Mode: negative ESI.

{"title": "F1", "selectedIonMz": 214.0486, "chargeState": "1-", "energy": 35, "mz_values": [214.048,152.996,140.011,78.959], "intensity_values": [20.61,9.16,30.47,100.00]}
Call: Composition C5H13NO6P-; not identified further. (p = 1.00). tR 393 s.
Fragment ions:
78.959 O3P-
140.011 C2H7NO4P-
152.996 C3H6O5P-
214.048 C5H13NO6P- (precursor)

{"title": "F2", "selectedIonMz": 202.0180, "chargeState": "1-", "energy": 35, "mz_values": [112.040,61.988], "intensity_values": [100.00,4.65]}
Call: C7H8NO4S-; most likely C7H9NO4S as [M-H]-. No structure assigned. (p = 0.85). tR 376 s.
Fragment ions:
112.040 C5H6NO2-
Structure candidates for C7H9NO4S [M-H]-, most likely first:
0.16 CC(=O)C(=O)N1CSCC1C(=O)O (in silico)
0.84 something else

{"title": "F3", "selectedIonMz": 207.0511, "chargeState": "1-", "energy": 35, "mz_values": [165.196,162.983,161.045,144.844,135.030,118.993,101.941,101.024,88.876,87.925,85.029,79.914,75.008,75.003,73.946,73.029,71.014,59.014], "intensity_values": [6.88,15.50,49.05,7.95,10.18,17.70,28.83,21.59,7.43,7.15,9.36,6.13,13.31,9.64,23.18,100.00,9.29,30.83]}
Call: Composition C7H11O7-; not identified further. (p = 0.99). tR 389 s.
Fragment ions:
59.014 C2H3O2-
71.014 C3H3O2-
73.029 C3H5O2-
75.008 C2H3O3-
85.029 C4H5O2-
101.024 C4H5O3-
135.030 C4H7O5-
161.045 C6H9O5-

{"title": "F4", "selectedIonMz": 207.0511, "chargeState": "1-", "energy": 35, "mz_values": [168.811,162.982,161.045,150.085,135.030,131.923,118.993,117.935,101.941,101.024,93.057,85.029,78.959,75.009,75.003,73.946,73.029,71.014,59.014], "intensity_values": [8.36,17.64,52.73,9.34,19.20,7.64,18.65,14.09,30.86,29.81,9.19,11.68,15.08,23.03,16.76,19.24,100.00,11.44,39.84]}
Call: Composition C7H11O7-; not identified further. (p = 0.99). tR 384 s.
Fragment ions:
59.014 C2H3O2-
71.014 C3H3O2-
73.029 C3H5O2-
75.009 C2H3O3-
85.029 C4H5O2-
101.024 C4H5O3-
135.030 C4H7O5-
161.045 C6H9O5-

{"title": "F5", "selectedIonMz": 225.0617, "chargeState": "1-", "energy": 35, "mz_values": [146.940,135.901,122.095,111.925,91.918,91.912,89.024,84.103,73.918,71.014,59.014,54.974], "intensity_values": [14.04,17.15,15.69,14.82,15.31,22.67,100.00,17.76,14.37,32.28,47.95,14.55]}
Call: Composition C7H13O8-; not identified further. (p = 0.98). tR 381 s.
Fragment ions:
59.014 C2H3O2-
71.014 C3H3O2-
89.024 C3H5O3-

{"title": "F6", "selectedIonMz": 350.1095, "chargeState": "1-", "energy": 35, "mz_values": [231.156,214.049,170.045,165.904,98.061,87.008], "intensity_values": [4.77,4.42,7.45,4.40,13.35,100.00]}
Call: C13H20NO10-; most likely C13H21NO10 as [M-H]-. No structure assigned. Class: Organooxygen compounds. (p = 0.94). tR 388 s.
Fragment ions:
87.008 C3H3O3-
98.061 C5H8NO-
170.045 C7H8NO4-
Structure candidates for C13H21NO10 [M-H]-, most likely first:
0.47 N-Acetyl-9-O-acetylneuraminic acid, CC(=O)NC1C(O)CC(O)(C(=O)O)OC1C(O)C(O)COC(C)=O
0.10 7-O-Acetyl-N-acetylneuraminic acid, CC(=O)NC1C(O)CC(O)(C(=O)O)OC1C(OC(C)=O)C(O)CO
0.05 CC(=O)NC(C(O)CC(=O)C(=O)O)C(O)C(O)C(O)COC(C)=O
0.04 CC(=O)NC1C(O)CC(O)(C(=O)O)OC1C(O)C(CO)OC(C)=O
0.03 CC(=O)NC1C(OC(C)=O)CC(O)(C(=O)O)OC1C(O)C(O)CO
0.31 something else

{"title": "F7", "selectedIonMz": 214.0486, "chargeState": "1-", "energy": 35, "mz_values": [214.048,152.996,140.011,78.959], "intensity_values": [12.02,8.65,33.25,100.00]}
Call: Composition C5H13NO6P-; not identified further. (p = 1.00). tR 382 s.
Fragment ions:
78.959 O3P-
140.011 C2H7NO4P-
152.996 C3H6O5P-
214.048 C5H13NO6P- (precursor)

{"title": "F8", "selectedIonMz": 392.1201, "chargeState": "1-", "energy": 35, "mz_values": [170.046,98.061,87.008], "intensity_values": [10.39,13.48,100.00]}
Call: C15H22NO11-; most likely C15H23NO11 as [M-H]-. No structure assigned. (p = 0.92). tR 378 s.
Fragment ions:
87.008 C3H3O3-
98.061 C5H8NO-
170.046 C7H8NO4-
Structure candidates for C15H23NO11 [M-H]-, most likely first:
0.18 CC(=O)NC1C(O)CC(O)(C(=O)O)OC1C(O)C(COC(C)=O)OC(C)=O
0.12 CC(=O)NC1C(O)CC(O)(C(=O)O)OC1C(OC(C)=O)C(O)COC(C)=O
0.03 CC(=O)NC(C(O)CC(=O)C(=O)O)C(O)C(OC(C)=O)C(O)COC(C)=O
0.67 something else

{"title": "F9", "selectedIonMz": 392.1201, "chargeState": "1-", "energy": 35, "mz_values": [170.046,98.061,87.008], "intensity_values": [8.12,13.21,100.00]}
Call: C15H22NO11-; most likely C15H23NO11 as [M-H]-. No structure assigned. Class: Organooxygen compounds. (p = 0.92). tR 389 s.
Fragment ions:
87.008 C3H3O3-
98.061 C5H8NO-
170.046 C7H8NO4-
Structure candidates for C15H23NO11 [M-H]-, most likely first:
0.18 CC(=O)NC1C(O)CC(O)(C(=O)O)OC1C(O)C(COC(C)=O)OC(C)=O
0.12 CC(=O)NC1C(O)CC(O)(C(=O)O)OC1C(OC(C)=O)C(O)COC(C)=O
0.03 CC(=O)NC(C(O)CC(=O)C(=O)O)C(O)C(OC(C)=O)C(O)COC(C)=O
0.67 something else

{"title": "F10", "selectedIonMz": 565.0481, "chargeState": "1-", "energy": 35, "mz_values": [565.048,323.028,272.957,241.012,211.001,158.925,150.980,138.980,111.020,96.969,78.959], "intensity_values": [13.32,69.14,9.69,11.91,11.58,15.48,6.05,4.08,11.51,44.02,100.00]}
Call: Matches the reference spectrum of Uridine diphosphate glucose. Formula C15H24N2O17P2, ion [M-H]-, structure O=c1nc(O)ccn1C1OC(COP(=O)(O)OP(=O)(O)OC2OC(CO)C(O)C(O)C2O)C(O)C1O. Regioisomers cannot be ruled out by MS2. tR 391 s.
Fragment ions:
78.959 O3P-
96.969 H2O4P-
111.020 C4H3N2O2-
138.980 C2H4O5P-
150.980 C3H4O5P-
211.001 C5H8O7P-
323.028 C9H12N2O9P-
565.048 C15H23N2O17P2- (precursor)

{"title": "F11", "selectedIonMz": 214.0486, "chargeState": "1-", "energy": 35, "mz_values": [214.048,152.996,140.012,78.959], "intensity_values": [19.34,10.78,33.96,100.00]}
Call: Composition C5H13NO6P-; not identified further. Class: Glycerophospholipids. (p = 1.00). tR 377 s.
Fragment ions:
78.959 O3P-
140.012 C2H7NO4P-
152.996 C3H6O5P-
214.048 C5H13NO6P- (precursor)

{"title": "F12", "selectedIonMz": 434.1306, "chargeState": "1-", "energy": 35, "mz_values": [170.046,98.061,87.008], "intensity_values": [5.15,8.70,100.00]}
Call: Ion formula probably C17H24NO12-. (p = 0.72). tR 384 s.
Fragment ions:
87.008 C3H3O3-
98.061 C5H8NO-
170.046 C7H8NO4-
Structure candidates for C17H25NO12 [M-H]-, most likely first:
0.33 CC(=O)NC1C(O)CC(O)(C(=O)O)OC1C(OC(C)=O)C(COC(C)=O)OC(C)=O
0.67 something else

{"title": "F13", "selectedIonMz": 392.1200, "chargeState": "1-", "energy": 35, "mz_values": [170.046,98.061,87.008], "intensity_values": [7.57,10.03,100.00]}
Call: C15H22NO11-; most likely C15H23NO11 as [M-H]-. No structure assigned. Class: Organooxygen compounds. (p = 0.92). tR 383 s.
Fragment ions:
87.008 C3H3O3-
98.061 C5H8NO-
170.046 C7H8NO4-
Structure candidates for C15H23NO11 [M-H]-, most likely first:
0.18 CC(=O)NC1C(O)CC(O)(C(=O)O)OC1C(O)C(COC(C)=O)OC(C)=O
0.12 CC(=O)NC1C(O)CC(O)(C(=O)O)OC1C(OC(C)=O)C(O)COC(C)=O
0.03 CC(=O)NC(C(O)CC(=O)C(=O)O)C(O)C(OC(C)=O)C(O)COC(C)=O
0.67 something else

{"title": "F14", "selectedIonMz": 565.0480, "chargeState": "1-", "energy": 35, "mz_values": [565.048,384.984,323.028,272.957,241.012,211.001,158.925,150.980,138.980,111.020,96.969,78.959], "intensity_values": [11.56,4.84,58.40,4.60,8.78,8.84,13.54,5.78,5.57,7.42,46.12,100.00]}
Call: [M-H]- of Uridine diphosphate glucose (C15H24N2O17P2); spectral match. O=c1nc(O)ccn1C1OC(COP(=O)(O)OP(=O)(O)OC2OC(CO)C(O)C(O)C2O)C(O)C1O Regioisomers cannot be ruled out by MS2. tR 380 s.
Fragment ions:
78.959 O3P-
96.969 H2O4P-
111.020 C4H3N2O2-
138.980 C2H4O5P-
150.980 C3H4O5P-
211.001 C5H8O7P-
241.012 C6H10O8P-
323.028 C9H12N2O9P-
384.984 C9H11N2O11P2-
565.048 C15H23N2O17P2- (precursor)

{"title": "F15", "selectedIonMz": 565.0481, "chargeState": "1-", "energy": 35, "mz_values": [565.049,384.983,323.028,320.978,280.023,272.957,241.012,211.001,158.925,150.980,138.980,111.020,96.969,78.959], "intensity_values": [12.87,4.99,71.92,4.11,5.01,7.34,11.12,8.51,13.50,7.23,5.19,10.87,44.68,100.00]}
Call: Level 2: Uridine diphosphate glucose | C15H24N2O17P2 | [M-H]- | O(C1OC(CO)C(O)C(O)C1O)P(=O)(O)OP(=O)(O)OCC1OC(n2ccc(O)nc2=O)C(O)C1O Isomers are not excluded. Compound class: Nucleosides, nucleotides, and analogues / Pyrimidine nucleotides. tR 386 s.
Fragment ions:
78.959 O3P-
96.969 H2O4P-
111.020 C4H3N2O2-
138.980 C2H4O5P-
150.980 C3H4O5P-
211.001 C5H8O7P-
241.012 C6H10O8P-
280.023 C8H11NO8P-
320.978 C6H11O11P2-
323.028 C9H12N2O9P-
384.983 C9H11N2O11P2-
565.049 C15H23N2O17P2- (precursor)

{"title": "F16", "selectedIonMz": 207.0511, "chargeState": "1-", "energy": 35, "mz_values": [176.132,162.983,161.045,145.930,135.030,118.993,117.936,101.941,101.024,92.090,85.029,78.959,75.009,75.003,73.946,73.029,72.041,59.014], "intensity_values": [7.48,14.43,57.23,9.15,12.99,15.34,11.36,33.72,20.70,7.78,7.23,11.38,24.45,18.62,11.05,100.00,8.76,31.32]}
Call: Composition C7H11O7-; not identified further. (p = 0.99). tR 379 s.
Fragment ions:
59.014 C2H3O2-
73.029 C3H5O2-
75.009 C2H3O3-
85.029 C4H5O2-
101.024 C4H5O3-
135.030 C4H7O5-
161.045 C6H9O5-

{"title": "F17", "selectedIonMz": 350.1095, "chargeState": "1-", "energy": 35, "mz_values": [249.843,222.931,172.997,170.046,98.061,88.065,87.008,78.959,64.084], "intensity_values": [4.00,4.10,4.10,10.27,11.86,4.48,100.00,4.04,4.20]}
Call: C13H20NO10-; most likely C13H21NO10 as [M-H]-. No structure assigned. Class: Organooxygen compounds. (p = 0.93). tR 383 s.
Fragment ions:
87.008 C3H3O3-
98.061 C5H8NO-
170.046 C7H8NO4-
Structure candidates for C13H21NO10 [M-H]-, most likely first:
0.47 N-Acetyl-9-O-acetylneuraminic acid, CC(=O)NC1C(O)CC(O)(C(=O)O)OC1C(O)C(O)COC(C)=O
0.10 7-O-Acetyl-N-acetylneuraminic acid, CC(=O)NC1C(O)CC(O)(C(=O)O)OC1C(OC(C)=O)C(O)CO
0.05 CC(=O)NC(C(O)CC(=O)C(=O)O)C(O)C(O)C(O)COC(C)=O
0.04 CC(=O)NC1C(O)CC(O)(C(=O)O)OC1C(O)C(CO)OC(C)=O
0.03 CC(=O)NC1C(OC(C)=O)CC(O)(C(=O)O)OC1C(O)C(O)CO
0.31 something else

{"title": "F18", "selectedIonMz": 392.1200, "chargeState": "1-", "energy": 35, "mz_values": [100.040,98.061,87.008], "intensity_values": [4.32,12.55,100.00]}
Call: C15H22NO11-; most likely C15H23NO11 as [M-H]-. No structure assigned. (p = 0.90). tR 394 s.
Fragment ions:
87.008 C3H3O3-
98.061 C5H8NO-
100.040 C4H6NO2-
Structure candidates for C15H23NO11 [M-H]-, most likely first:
0.18 CC(=O)NC1C(O)CC(O)(C(=O)O)OC1C(O)C(COC(C)=O)OC(C)=O
0.12 CC(=O)NC1C(O)CC(O)(C(=O)O)OC1C(OC(C)=O)C(O)COC(C)=O
0.03 CC(=O)NC(C(O)CC(=O)C(=O)O)C(O)C(OC(C)=O)C(O)COC(C)=O
0.67 something else

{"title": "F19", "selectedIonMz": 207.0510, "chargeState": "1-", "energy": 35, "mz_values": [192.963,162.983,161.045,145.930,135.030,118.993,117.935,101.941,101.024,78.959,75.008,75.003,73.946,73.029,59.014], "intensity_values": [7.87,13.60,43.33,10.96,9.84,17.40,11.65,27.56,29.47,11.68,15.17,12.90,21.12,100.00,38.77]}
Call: Composition C7H11O7-; not identified further. (p = 0.99). tR 395 s.
Fragment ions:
59.014 C2H3O2-
73.029 C3H5O2-
75.008 C2H3O3-
101.024 C4H5O3-
135.030 C4H7O5-
161.045 C6H9O5-

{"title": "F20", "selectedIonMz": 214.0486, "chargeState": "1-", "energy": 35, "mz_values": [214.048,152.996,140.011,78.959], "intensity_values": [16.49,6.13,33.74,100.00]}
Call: Composition C5H13NO6P-; not identified further. Class: Glycerophospholipids. (p = 1.00). tR 387 s.
Fragment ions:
78.959 O3P-
140.011 C2H7NO4P-
152.996 C3H6O5P-
214.048 C5H13NO6P- (precursor)

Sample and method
Organism: Homo sapiens
Acquired on: Thermo Fusion Tribrid Orbitrap
Treatment: none (non-IBD control)
Clinical group: non-IBD control
Material: colon biopsy
Run details: factor: Control; chromatography: Reversed phase; ACQUITY UPLC CSH C18 (100 x 1 mm, 1.7 um)
Study: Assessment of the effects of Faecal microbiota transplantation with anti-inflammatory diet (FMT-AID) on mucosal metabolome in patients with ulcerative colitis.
